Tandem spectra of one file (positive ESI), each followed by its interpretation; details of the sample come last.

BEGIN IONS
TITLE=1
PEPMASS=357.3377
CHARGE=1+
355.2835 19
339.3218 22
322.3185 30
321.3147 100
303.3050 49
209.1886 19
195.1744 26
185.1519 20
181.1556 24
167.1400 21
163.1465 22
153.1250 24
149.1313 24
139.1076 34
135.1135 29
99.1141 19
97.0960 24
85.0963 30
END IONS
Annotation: Composition C22H45O3+; not identified further. This ion alone may not settle the call. tR 327 s.
Peaks: 149.1313 C11H17+; 153.1250 C10H17O+; 163.1465 C12H19+; 185.1519 C11H21O2+; 195.1744 C13H23O+; 303.3050 C22H39+ loss of 3 H2O; 321.3147 C22H41O+ loss of 2 H2O; 339.3218 C22H43O2+ loss of H2O

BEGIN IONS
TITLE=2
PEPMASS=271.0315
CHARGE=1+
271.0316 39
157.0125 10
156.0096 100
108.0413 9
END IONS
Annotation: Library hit: sulfamethizole; C9H10N4O2S2; [M+H]+; c1(N)ccc(S(=O)(=O)Nc2nnc(C)s2)cc1. Class: Benzene and substituted derivatives. tR 147 s.

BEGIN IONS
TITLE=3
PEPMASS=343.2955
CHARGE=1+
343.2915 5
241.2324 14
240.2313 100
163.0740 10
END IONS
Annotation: Composition C19H39N2O3+; not identified further. Class: Carboxylic acids and derivatives. tR 221 s.
Peaks: 163.0740 C10H11O2+; 240.2313 C15H30NO+; 343.2915 C19H39N2O3+ precursor

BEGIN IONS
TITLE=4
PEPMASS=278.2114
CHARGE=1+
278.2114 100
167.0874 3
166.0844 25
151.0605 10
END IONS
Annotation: Best structure, with high confidence: 2-Ethylhexyl 4-(dimethylamino)benzoate, CCCCC(CC)COC(=O)c1ccc(N(C)C)cc1 (C17H27NO2, [M+H]+). Class: Benzene and substituted derivatives. tR 312 s.
Candidates for C17H27NO2 [M+H]+, with the chance of each: 2-Ethylhexyl 4-(dimethylamino)benzoate, CCCCC(CC)COC(=O)c1ccc(N(C)C)cc1, p=0.96; not listed, p=0.04
Peaks: 166.0844 C9H12NO2+; 278.2114 C17H28NO2+ precursor

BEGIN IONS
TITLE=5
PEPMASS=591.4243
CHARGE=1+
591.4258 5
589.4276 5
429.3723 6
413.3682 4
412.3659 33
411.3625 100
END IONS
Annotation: C35H59O7+; most likely C35H58O7 as [M+H]+. No structure assigned. tR 315 s.
Candidates for C35H58O7 [M+H]+, with the chance of each: CCC(CCC(C)C1CCC2C3C(=O)C=C4CC(OC5OC(CO)C(O)C(O)C5O)CCC4(C)C3CCC12C)C(C)C, p=0.47; not listed, p=0.53
Peaks: 411.3625 C29H47O+; 429.3723 C29H49O2+; 591.4258 C35H59O7+ precursor

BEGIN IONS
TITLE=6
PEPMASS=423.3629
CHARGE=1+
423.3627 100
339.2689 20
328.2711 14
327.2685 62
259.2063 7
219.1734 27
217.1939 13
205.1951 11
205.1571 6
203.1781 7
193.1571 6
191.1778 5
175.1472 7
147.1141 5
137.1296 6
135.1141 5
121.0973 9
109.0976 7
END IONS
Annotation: Best ion formula, uncertain: C30H47O+. tR 360 s.
Peaks: 175.1472 C13H19+; 191.1778 C14H23+; 193.1571 C13H21O+; 203.1781 C15H23+; 205.1571 C14H21O+; 205.1951 C15H25+; 217.1939 C16H25+; 219.1734 C15H23O+; 259.2063 C18H27O+; 327.2685 C23H35O+ loss of C7H12; 339.2689 C24H35O+ loss of C6H12; 423.3627 C30H47O+ precursor

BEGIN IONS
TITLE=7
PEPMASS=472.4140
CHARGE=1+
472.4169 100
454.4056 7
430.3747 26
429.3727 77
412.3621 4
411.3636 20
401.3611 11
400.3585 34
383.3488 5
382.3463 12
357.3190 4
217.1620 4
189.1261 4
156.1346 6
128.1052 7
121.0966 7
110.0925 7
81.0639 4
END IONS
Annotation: Formula C31H53NO2 ([M+H]+), rings plus double bonds: 6. No structure assigned. tR 380 s.
Peaks: 128.1052 C7H14NO+; 189.1261 C13H17O+; 382.3463 C27H44N+ loss of C4H10O2; 400.3585 C27H46NO+ loss of C4H8O; 411.3636 C29H47O+ loss of C2H7NO; 429.3727 C29H49O2+ loss of C2H5N; 454.4056 C31H52NO+ loss of H2O; 472.4169 C31H54NO2+ precursor

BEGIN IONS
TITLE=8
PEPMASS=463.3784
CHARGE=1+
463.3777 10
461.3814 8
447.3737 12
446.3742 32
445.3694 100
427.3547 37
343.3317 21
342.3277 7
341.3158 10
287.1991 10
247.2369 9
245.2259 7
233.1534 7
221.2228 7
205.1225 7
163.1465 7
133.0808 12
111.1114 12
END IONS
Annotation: Best ion formula, uncertain: C29H51O4+. tR 338 s.
Peaks: 163.1465 C12H19+; 205.1225 C13H17O2+; 233.1534 C15H21O2+; 245.2259 C18H29+; 341.3158 C25H41+; 343.3317 C25H43+; 427.3547 C29H47O2+ loss of 2 H2O; 445.3694 C29H49O3+ loss of H2O; 463.3777 C29H51O4+ precursor

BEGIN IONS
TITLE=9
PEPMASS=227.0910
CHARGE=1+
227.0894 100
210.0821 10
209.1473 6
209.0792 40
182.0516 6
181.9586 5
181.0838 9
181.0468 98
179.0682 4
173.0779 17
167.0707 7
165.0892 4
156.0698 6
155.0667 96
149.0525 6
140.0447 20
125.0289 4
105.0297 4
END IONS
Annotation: C11H15O5+; most likely C11H14O5 as [M+H]+. No structure assigned. Class: Organooxygen compounds. tR 142 s.
Candidates for C11H14O5 [M+H]+, with the chance of each: COc1cc(C(=O)CCO)cc(OC)c1O, p=0.33; 3-hydroxy-1-(2-hydroxy-4,5-dimethoxyphenyl)propan-1-one, COc1cc(O)c(C(=O)CCO)cc1OC, p=0.15; 3-hydroxy-1-(3-hydroxy-4,5-dimethoxyphenyl)propan-1-one, COc1cc(C(=O)CCO)cc(O)c1OC, p=0.06; 3-hydroxy-1-(2-hydroxy-4,6-dimethoxyphenyl)propan-1-one, COc1cc(O)c(C(=O)CCO)c(OC)c1, p=0.03; not listed, p=0.43
Peaks: 165.0892 C10H13O2+ loss of CH2O3; 167.0707 C9H11O3+ loss of C2H4O2; 179.0682 C10H11O3+ loss of CH4O2; 181.0468 C9H9O4+ loss of C2H6O; 181.0838 C10H13O3+ loss of CH2O2; 209.0792 C11H13O4+ loss of H2O; 227.0894 C11H15O5+ precursor

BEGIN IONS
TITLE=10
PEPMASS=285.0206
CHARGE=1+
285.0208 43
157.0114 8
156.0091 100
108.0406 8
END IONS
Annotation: Best structure, with high confidence: Sulfachloropyridazine, Nc1ccc(S(=O)(=O)Nc2ccc(Cl)nn2)cc1 (C10H9ClN4O2S, [M+H]+). Class: Benzene and substituted derivatives. tR 158 s.
Candidates for C10H9ClN4O2S [M+H]+, with the chance of each: Sulfachloropyridazine, Nc1ccc(S(=O)(=O)Nc2ccc(Cl)nn2)cc1, p=0.91; Sulfaclozine, Nc1ccc(S(=O)(=O)Nc2cncc(Cl)n2)cc1, p=0.04; not listed, p=0.05

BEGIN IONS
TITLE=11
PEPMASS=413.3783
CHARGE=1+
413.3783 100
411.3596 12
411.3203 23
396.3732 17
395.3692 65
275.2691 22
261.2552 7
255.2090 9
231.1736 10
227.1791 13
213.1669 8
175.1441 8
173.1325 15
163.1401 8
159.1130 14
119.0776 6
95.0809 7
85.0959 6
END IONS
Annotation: Composition C29H49O+; not identified further. tR 341 s.
Peaks: 173.1325 C13H17+; 227.1791 C17H23+; 231.1736 C16H23O+; 255.2090 C19H27+; 261.2552 C19H33+; 275.2691 C20H35+; 395.3692 C29H47+ loss of H2O; 413.3783 C29H49O+ precursor

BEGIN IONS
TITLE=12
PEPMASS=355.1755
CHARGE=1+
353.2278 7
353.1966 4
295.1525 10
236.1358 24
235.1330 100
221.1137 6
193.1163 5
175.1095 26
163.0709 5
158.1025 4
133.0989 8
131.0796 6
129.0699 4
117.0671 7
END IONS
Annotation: C18H27O7+; most likely C18H26O7 as [M+H]+. No structure assigned. tR 209 s.
Candidates for C18H26O7 [M+H]+, with the chance of each: CC(=O)OCC(OC(C)=O)C(OC(C)=O)C1CC(C)=C(C)CC1C=O, p=0.10; not listed, p=0.90
Peaks: 129.0699 C10H9+; 133.0989 C10H13+; 175.1095 C12H15O+; 235.1330 C14H19O3+; 295.1525 C16H23O5+ loss of C2H4O2

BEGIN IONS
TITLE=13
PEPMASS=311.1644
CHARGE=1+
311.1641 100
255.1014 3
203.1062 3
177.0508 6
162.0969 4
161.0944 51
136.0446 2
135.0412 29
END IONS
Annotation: Putatively Avobenzone (C20H22O3, [M+H]+): COc1ccc(C(=O)CC(=O)c2ccc(C(C)(C)C)cc2)cc1 Regioisomers cannot be ruled out by MS2. Compound class: Phenylpropanoids and polyketides > Linear 1,3-diarylpropanoids. tR 310 s.
Peaks: 161.0944 C11H13O+; 203.1062 C13H15O2+; 255.1014 C16H15O3+ loss of C4H8; 311.1641 C20H23O3+ precursor

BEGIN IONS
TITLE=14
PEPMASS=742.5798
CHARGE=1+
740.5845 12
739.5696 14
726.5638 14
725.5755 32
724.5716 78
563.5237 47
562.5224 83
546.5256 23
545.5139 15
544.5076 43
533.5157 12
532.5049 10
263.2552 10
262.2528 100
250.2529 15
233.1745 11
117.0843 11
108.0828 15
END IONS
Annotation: C42H80NO9+; most likely C42H79NO9 as [M+H]+. No structure assigned. Class: Sphingolipids. tR 389 s.
Peaks: 233.1745 C12H25O4+; 250.2529 C17H32N+; 262.2528 C18H32N+; 532.5049 C35H66NO2+; 544.5076 C36H66NO2+; 546.5256 C36H68NO2+; 562.5224 C36H68NO3+; 724.5716 C42H78NO8+ loss of H2O

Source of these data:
Organism: Homo sapiens
Acquired on: maXis
Clinical group: healthy
Material: skin
Study: DrugMetabolism
